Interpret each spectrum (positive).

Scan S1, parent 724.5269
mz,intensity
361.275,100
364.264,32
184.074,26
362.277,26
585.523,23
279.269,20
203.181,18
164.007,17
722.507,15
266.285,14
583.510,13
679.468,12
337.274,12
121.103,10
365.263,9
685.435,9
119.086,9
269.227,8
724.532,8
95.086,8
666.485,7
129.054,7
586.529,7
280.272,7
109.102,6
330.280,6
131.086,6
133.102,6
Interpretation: The ion is C41H75NO7P+. Likely class: Glycerophospholipids. Confidence 1.00. RT = 9.8 min.
Assigned peaks: 95.086 C7H11+; 109.102 C8H13+; 119.086 C9H11+; 131.086 C10H11+; 133.102 C10H13+; 184.074 C5H15NO4P+; 203.181 C15H23+; 266.285 C18H36N+; 269.227 C20H29+; 279.269 C19H35O+; 330.280 C22H36NO+; 337.274 C21H37O3+; 361.275 C23H37O3+; 583.510 C39H67O3+; 585.523 C39H69O3+; 666.485 C38H69NO6P+ (C3H6O lost); 724.532 C41H75NO7P+ (precursor)

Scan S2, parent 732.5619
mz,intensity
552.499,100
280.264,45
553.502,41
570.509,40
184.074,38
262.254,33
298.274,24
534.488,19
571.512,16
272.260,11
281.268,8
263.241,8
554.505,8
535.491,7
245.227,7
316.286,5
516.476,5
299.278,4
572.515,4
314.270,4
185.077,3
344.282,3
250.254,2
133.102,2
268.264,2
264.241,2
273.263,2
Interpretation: Best formula C40H77NO10 as [M+H]+; not identified further. RT = 9.6 min.
Assigned peaks: 184.074 C9H12O4+•; 245.227 C18H29+; 262.254 C18H32N+; 272.260 C16H34NO2+; 280.264 C18H34NO+; 298.274 C18H36NO2+; 316.286 C18H38NO3+; 534.488 C34H64NO3+; 552.499 C34H66NO4+; 570.509 C34H68NO5+

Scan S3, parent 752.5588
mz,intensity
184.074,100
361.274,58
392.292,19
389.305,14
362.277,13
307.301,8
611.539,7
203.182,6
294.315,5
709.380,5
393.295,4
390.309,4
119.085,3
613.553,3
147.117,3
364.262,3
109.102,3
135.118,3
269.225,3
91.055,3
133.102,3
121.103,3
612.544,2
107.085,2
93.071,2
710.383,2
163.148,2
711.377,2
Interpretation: The ion is C43H79NO7P+. Confidence 0.99. RT = 13.1 min.
Assigned peaks: 184.074 C5H15NO4P+; 307.301 C21H39O+; 361.274 C23H37O3+; 389.305 C25H41O3+; 392.292 C20H43NO4P+; 611.539 C41H71O3+

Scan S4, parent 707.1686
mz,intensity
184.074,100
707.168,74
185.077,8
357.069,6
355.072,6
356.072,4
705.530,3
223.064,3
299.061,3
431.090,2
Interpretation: Unknown. RT = 10.1 min

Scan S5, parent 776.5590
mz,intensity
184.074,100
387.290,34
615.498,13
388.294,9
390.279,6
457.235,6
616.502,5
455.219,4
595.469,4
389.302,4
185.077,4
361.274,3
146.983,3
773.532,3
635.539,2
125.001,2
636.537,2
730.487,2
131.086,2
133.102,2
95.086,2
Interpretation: The ion is C45H79NO7P+. Confidence 0.92. RT = 9.7 min.
Assigned peaks: 184.074 C5H15NO4P+; 387.290 C25H39O3+; 457.235 C23H38O7P+

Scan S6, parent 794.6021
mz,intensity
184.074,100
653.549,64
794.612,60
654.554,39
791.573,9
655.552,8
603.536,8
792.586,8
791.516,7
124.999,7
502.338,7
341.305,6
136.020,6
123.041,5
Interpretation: Lipid: PC O-38:5 (C46H84NO7P, [M+H]+). RT = 11.3 min.
Assigned peaks: 184.074 C5H15NO4P+; 341.305 C21H41O3+; 603.536 C39H71O4+; 794.612 C46H85NO7P+ (precursor)

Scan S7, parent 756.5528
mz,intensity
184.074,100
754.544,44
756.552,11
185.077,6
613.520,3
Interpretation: Lipid: PC 34:3 (C42H78NO8P, [M+H]+). Sum composition; the individual chains are not resolved. RT = 9.6 min.
Assigned peaks: 184.074 C5H15NO4P+; 756.552 C42H79NO8P+ (precursor)

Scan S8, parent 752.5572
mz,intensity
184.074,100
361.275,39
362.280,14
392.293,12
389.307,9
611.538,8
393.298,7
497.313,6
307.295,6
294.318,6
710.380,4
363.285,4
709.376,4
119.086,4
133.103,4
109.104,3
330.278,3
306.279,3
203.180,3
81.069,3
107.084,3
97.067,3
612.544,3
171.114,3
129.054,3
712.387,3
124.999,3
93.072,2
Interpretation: The ion is C43H79NO7P+. Likely class: Glycerophospholipids. Confidence 0.99. RT = 11.6 min.
Assigned peaks: 119.086 C9H11+; 184.074 C5H15NO4P+; 294.318 C20H40N+; 361.275 C23H37O3+; 389.307 C25H41O3+; 392.293 C20H43NO4P+

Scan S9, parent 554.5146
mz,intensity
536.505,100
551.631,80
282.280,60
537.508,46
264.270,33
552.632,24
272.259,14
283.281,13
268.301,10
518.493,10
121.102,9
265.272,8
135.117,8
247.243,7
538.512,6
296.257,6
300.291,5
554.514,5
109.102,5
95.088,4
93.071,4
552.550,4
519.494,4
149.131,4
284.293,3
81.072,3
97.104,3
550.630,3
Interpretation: Ion C34H68NO4+, likely [M+H]+ of C34H67NO4; structure open. Likely class: Sphingolipids. Confidence 0.97. RT = 10.1 min.
Assigned peaks: 109.102 C8H13+; 121.102 C9H13+; 135.117 C10H15+; 247.243 C18H31+; 264.270 C18H34N+; 268.301 C18H38N+; 272.259 C16H34NO2+; 282.280 C18H36NO+; 300.291 C18H38NO2+; 518.493 C34H64NO2+ (2 H2O lost); 536.505 C34H66NO3+ (H2O lost); 554.514 C34H68NO4+ (precursor)

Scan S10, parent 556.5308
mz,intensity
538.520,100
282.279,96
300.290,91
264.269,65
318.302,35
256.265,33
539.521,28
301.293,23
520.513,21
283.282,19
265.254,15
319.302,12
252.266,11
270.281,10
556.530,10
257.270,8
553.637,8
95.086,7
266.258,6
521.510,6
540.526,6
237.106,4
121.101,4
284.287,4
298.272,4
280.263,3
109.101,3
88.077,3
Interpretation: The ion is C34H70NO4+. Likely class: Sphingolipids. Confidence 1.00. RT = 11.0 min.
Assigned peaks: 95.086 C7H11+; 256.265 C16H34NO+; 264.269 C18H34N+; 265.254 C18H33O+; 270.281 C17H36NO+; 282.279 C18H36NO+; 300.290 C18H38NO2+; 318.302 C18H40NO3+; 520.513 C34H66NO2+ (2 H2O lost); 538.520 C34H68NO3+ (H2O lost); 556.530 C34H70NO4+ (precursor)

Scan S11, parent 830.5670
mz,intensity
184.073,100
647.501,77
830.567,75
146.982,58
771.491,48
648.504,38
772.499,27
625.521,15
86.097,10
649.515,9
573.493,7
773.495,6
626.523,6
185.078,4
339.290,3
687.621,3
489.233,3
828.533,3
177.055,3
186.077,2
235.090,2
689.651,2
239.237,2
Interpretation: The ion is C46H82NNaO8P+. Confidence 0.94. RT = 10.2 min.
Assigned peaks: 86.097 C5H12N+; 146.982 C2H5NaO4P+; 573.493 C37H65O4+; 830.567 C46H82NNaO8P+ (precursor)

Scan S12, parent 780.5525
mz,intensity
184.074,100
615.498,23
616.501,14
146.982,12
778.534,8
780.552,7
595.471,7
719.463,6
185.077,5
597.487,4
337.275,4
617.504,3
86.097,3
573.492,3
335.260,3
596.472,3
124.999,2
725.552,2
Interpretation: Ion C44H79NO8P+, likely [M+H]+ of C44H78NO8P; structure open. Confidence 0.94. RT = 9.2 min.
Assigned peaks: 184.074 C5H15NO4P+; 595.471 C32H68O7P+; 615.498 C39H67O5+; 780.552 C44H79NO8P+ (precursor)

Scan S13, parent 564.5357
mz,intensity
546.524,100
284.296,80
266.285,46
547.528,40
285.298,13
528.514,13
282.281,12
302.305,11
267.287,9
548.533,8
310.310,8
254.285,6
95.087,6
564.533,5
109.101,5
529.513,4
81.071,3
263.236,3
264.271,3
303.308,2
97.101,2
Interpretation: Ion C36H70NO3+, likely [M+H]+ of C36H69NO3; structure open. Confidence 0.99. RT = 11.2 min.
Assigned peaks: 95.087 C7H11+; 109.101 C8H13+; 254.285 C17H36N+; 266.285 C18H36N+; 282.281 C18H36NO+; 284.296 C18H38NO+; 528.514 C36H66NO+ (2 H2O lost); 546.524 C36H68NO2+ (H2O lost); 564.533 C36H70NO3+ (precursor)

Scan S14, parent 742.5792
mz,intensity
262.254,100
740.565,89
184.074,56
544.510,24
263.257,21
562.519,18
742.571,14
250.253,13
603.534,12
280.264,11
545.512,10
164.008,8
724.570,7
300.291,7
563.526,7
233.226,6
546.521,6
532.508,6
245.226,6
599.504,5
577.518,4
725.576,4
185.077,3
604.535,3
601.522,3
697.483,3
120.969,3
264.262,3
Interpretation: Level 3: PC O-34:3 | C42H80NO7P | [M+H]+. RT = 10.5 min.
Assigned peaks: 184.074 C5H15NO4P+; 250.253 C17H32N+; 262.254 C18H32N+; 280.264 C18H34NO+; 300.291 C18H38NO2+; 544.510 C36H66NO2+; 562.519 C36H68NO3+; 577.518 C37H69O4+; 599.504 C39H67O4+; 603.534 C39H71O4+; 724.570 C42H79NO6P+ (H2O lost)

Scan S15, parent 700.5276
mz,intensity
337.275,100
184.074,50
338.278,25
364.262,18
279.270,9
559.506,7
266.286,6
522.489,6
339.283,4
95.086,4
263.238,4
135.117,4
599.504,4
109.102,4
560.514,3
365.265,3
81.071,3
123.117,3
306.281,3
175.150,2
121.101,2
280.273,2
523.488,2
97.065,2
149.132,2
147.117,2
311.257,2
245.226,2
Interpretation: The ion is C39H75NO7P+. Confidence 1.00. RT = 9.9 min.
Assigned peaks: 95.086 C7H11+; 184.074 C5H15NO4P+; 263.238 C18H31O+; 266.286 C18H36N+; 279.270 C19H35O+; 337.275 C21H37O3+; 364.262 C18H39NO4P+; 522.489 C33H64NO3+

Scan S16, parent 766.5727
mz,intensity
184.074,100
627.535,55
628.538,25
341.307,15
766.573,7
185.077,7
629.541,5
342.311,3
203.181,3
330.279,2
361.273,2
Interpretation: Lipid: PC O-36:5 (C44H80NO7P, [M+H]+). Only the total of carbons and double bonds is known. RT = 10.1 min.
Assigned peaks: 184.074 C5H15NO4P+; 341.307 C21H41O3+; 627.535 C41H71O4+; 766.573 C44H81NO7P+ (precursor)

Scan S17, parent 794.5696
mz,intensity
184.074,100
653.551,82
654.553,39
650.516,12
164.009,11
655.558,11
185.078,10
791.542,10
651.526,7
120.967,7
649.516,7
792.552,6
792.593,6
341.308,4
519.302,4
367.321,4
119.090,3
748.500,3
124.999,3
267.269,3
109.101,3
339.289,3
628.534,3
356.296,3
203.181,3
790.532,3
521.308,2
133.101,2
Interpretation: The ion is C45H81NO8P+. Confidence 1.00. RT = 10.5 min.
Assigned peaks: 184.074 C5H15NO4P+

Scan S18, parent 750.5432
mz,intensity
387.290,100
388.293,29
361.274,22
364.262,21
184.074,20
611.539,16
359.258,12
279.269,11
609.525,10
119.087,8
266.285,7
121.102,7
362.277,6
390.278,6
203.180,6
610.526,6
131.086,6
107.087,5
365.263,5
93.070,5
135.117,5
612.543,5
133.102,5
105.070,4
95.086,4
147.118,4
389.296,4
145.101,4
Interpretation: The ion is C43H77NO7P+. Confidence 1.00. RT = 9.9 min.
Assigned peaks: 93.070 C7H9+; 95.086 C7H11+; 105.070 C8H9+; 107.087 C8H11+; 119.087 C9H11+; 121.102 C9H13+; 131.086 C10H11+; 133.102 C10H13+; 135.117 C10H15+; 145.101 C11H13+; 147.118 C11H15+; 184.074 C5H15NO4P+; 203.180 C15H23+; 266.285 C18H36N+; 279.269 C19H35O+; 359.258 C23H35O3+; 361.274 C23H37O3+; 364.262 C18H39NO4P+; 387.290 C25H39O3+; 390.278 C20H41NO4P+; 611.539 C41H71O3+

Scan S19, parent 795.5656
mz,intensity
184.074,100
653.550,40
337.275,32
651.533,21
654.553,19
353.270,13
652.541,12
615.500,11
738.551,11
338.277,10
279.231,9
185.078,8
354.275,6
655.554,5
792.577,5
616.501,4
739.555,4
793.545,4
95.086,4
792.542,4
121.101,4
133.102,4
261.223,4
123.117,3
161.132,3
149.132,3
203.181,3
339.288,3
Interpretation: The ion is C44H80N2O8P+. Confidence 0.92. RT = 10.1 min.
Assigned peaks: 95.086 C7H11+; 184.074 C5H15NO4P+; 337.275 C21H37O3+; 353.270 C21H37O4+

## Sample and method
Source given for the study: food metagenome
Acquired on: maXis
Preparation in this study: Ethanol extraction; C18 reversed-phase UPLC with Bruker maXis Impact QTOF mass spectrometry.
Sample: method: C18 RP-UPLC, Bruker maXis Impact QTOF; material: food; extract: ethanol
Title: ONR - Human Diet - QTOF
Keywords: food
Repository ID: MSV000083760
